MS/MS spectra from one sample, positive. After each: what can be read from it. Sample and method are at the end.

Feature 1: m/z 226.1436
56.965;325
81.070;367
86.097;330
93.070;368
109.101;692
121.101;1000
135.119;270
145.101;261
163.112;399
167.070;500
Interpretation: The ion is C12H20NO3+. Eluted at 2.5 min.
Structure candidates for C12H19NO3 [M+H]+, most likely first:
- 2-(3,7-dimethylocta-2,6-dienoylamino)acetic acid, CC(C)=CCCC(C)=CC(=O)NCC(=O)O (in silico), p=0.12
- (2-amino-2-oxoethyl) 3,7-dimethylocta-2,6-dienoate, CC(C)=CCCC(C)=CC(=O)OCC(N)=O, p=0.03
- 2-(2-aminoacetyl)-3,7-dimethylocta-2,6-dienoic acid, CC(C)=CCCC(C)=C(C(=O)O)C(=O)CN, p=0.03
- none of these, p=0.82
Peak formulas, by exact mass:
- 167.070 C9H11O3+ (C3H9N lost)
- 163.112 C11H15O+ (CH5NO2 lost)
- 145.101 C11H13+ (CH7NO3 lost)
- 121.101 C9H13+ (C3H7NO3 lost)
- 109.101 C8H13+ (C4H7NO3 lost)
- 93.070 C7H9+ (C5H11NO3 lost)
- 86.097 C5H12N+ (C7H8O3 lost)
- 81.070 C6H9+ (C6H11NO3 lost)

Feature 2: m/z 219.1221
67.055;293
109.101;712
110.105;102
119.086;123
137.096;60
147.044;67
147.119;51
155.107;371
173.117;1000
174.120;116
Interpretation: Likely formula C10H18O5 ([M+H]+, ion C10H19O5+). Eluted at 2.5 min.
Structure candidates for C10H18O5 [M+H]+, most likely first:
- 2-Hydroxydecanedioic acid, O=C(O)CCCCCCCC(O)C(=O)O, p=0.44
- none of these, p=0.56
Peak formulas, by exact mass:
- 173.117 C9H17O3+ (CH2O2 lost)
- 155.107 C9H15O2+ (CH2O2 + H2O lost)
- 137.096 C9H13O+ (CH6O4 lost)
- 119.086 C9H11+ (CH8O5 lost)
- 109.101 C8H13+ (C2H6O5 lost)
- 67.055 C5H7+ (C5H12O5 lost)

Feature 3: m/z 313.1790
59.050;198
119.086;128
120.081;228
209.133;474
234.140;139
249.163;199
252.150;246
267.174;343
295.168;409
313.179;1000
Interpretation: Level 4: C20H25O3+. Eluted at 2.4 min.
Peak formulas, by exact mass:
- 313.179 precursor
- 295.168 C20H23O2+ (H2O lost)
- 267.174 C19H23O+ (CH2O2 lost)
- 252.150 C18H20O+•
- 249.163 C19H21+ (CH2O2 + H2O lost)
- 234.140 C18H18+•
- 209.133 C16H17+ (C4H8O3 lost)
- 119.086 C9H11+ (C11H14O3 lost)
- 59.050 C3H7O+

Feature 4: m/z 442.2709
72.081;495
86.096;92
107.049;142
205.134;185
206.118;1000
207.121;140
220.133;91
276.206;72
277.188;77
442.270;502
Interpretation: Likely formula C25H35N3O4 ([M+H]+, ion C25H36N3O4+). Likely class: Phenols. Eluted at 2.4 min.
Structure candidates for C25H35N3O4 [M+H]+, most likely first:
- NCCCCN(CCCNC(=O)CCc1ccc(O)cc1)C(=O)CCc1ccc(O)cc1 (in silico), p=0.17
- O=C(CCc1ccc(O)cc1)NCCCCNCCCNC(=O)CCc1ccc(O)cc1 (in silico), p=0.03
- none of these, p=0.80
Peak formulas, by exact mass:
- 442.270 precursor
- 276.206 C16H26N3O+ (C9H10O3 lost)
- 220.133 C13H18NO2+
- 206.118 C12H16NO2+
- 205.134 C12H17N2O+
- 107.049 C7H7O+
- 86.096 C5H12N+
- 72.081 C4H10N+

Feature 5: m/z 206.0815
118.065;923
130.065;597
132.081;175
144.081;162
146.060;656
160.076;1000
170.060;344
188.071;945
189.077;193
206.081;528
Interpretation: Level 2: Indolelactic acid | C11H11NO3 | [M+H]+ | O=C(O)C(O)Cc1c[nH]c2ccccc12. Eluted at 2.5 min.
Peak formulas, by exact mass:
- 206.081 precursor
- 188.071 C11H10NO2+ (H2O lost)
- 170.060 C11H8NO+ (2 H2O lost)
- 160.076 C10H10NO+ (CH2O2 lost)
- 146.060 C9H8NO+ (C2H4O2 lost)
- 144.081 C10H10N+ (CH2O3 lost)
- 132.081 C9H10N+ (C2H2O3 lost)
- 130.065 C9H8N+ indolylmethyl (quinolinium)
- 118.065 C8H8N+ (C3H4O3 lost)

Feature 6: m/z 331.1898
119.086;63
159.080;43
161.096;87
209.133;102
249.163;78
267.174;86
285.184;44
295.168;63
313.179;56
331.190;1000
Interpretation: Level 4: C20H27O4+. Eluted at 2.4 min.
Peak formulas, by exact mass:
- 331.190 precursor
- 313.179 C20H25O3+ (H2O lost)
- 295.168 C20H23O2+ (2 H2O lost)
- 285.184 C19H25O2+ (CH2O2 lost)
- 267.174 C19H23O+ (CH2O2 + H2O lost)
- 249.163 C19H21+ (CH6O4 lost)
- 209.133 C16H17+ (C4H10O4 lost)
- 161.096 C11H13O+ (C9H14O3 lost)
- 159.080 C11H11O+ (C9H16O3 lost)
- 119.086 C9H11+

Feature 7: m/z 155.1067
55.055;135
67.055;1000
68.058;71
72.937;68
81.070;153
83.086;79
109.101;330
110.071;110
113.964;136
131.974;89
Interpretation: The ion is C9H15O2+. Possibly formed in the source. Eluted at 2.5 min.
Peak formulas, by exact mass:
- 109.101 C8H13+ (CH2O2 lost)
- 83.086 C6H11+ (C3H4O2 lost)
- 81.070 C6H9+ (C3H6O2 lost)
- 67.055 C5H7+ (C4H8O2 lost)
- 55.055 C4H7+ (C5H8O2 lost)

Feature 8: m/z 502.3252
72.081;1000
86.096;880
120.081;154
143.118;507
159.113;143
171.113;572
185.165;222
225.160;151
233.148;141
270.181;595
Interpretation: Likely formula C23H43N5O7 ([M+H]+, ion C23H44N5O7+). Likely class: Carboxylic acids and derivatives. Eluted at 2.3 min.
Peak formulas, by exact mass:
- 270.181 C13H24N3O3+
- 225.160 C12H21N2O2+
- 185.165 C10H21N2O+
- 171.113 C8H15N2O2+
- 159.113 C7H15N2O2+
- 143.118 C7H15N2O+
- 120.081 C8H10N+
- 86.096 C5H12N+
- 72.081 C4H10N+

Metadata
Sample origin: Mus musculus
Mass spectrometer: Q-Exactive
Preparation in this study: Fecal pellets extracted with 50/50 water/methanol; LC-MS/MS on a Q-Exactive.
Sample: latitude and longitude as deposited: 32.84 N, 117.26 W; medium: high-fat diet; setting: On counter; material: feces; genotype: LDLR knockout; extract: 50/50 water/methanol; dose: 8 weeks; cage: 3; time: collection 15; treatment: room air control
Dataset: Mouse Fecal Metabolites
Repository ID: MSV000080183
